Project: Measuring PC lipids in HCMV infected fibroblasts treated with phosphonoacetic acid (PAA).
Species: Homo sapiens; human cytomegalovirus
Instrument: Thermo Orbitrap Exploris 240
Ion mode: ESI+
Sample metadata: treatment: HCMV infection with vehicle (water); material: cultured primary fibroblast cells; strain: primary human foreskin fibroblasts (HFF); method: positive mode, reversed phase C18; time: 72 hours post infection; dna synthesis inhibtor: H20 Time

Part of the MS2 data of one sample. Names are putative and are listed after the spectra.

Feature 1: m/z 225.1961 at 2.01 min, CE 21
100.1121 = 462 C6H14N+,
102.1278 = 416 C6H16N+,
109.8533 = 131,
123.1166 = 172 C9H15+,
163.1486 = 225 C12H19+,
180.1745 = 246 C12H22N+,
198.1853 = 150 C12H24NO+,
207.1375 = 164,
208.1697 = 280 C13H22NO+,
225.1961 = 9999 C13H25N2O+ (precursor)
Feature 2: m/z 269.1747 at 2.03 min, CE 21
95.0586 = 930,
112.1310 = 1049,
153.0911 = 1278 C9H13O2+,
161.9557 = 1181,
195.1024 = 998 C11H15O3+,
196.1128 = 1133,
209.1533 = 2585 C13H21O2+,
251.1643 = 2270 C15H23O3+,
269.1738 = 9999 C15H25O4+ (precursor)
Feature 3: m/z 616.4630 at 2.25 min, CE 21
102.1192 = 172,
115.0753 = 247 C6H11O2+,
117.0909 = 3244 C6H13O2+,
175.1328 = 1667 C9H19O3+,
233.1747 = 917 C12H25O4+,
287.8473 = 170,
291.2155 = 187,
349.2582 = 199,
599.4365 = 959 C30H63O11+,
616.4625 = 9999 C30H66NO11+ (precursor)

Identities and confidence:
1 (225.1961): Ion C13H25N2O+, likely [M+H]+ of C13H24N2O; structure open. Class: Carboxylic acids and derivatives.
Structure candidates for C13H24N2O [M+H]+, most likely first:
- Dicyclohexylurea, O=C(NC1CCCCC1)NC1CCCCC1 0.48
- something else 0.52
2 (269.1747): Composition C15H25O4+; not identified further.
Structure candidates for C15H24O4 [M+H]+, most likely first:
- 1-(5-oxo-2H-furan-3-yl)nonyl acetate, CCCCCCCCC(OC(C)=O)C1=CC(=O)OC1 0.12
- CC1CCC2C(C)COC3OC4(C)CCC1C32OO4 0.03
- something else 0.85
3 (616.4630): [M+NH4]+ of C30H62O11: PPG (10), CC(O)COC(C)COC(C)COC(C)COC(C)COC(C)COC(C)COC(C)COC(C)COC(C)CO, or an isomer much like it. Class: Organooxygen compounds. (p = 0.92).
Structure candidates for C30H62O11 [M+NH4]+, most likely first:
- PPG (10), CC(O)COC(C)COC(C)COC(C)COC(C)COC(C)COC(C)COC(C)COC(C)COC(C)CO 0.46
- CC(O)COC(C)COC(C)COC(C)COC(C)COCC(C)OCC(C)OCC(C)OCC(C)OCC(C)O 0.10
- something else 0.44
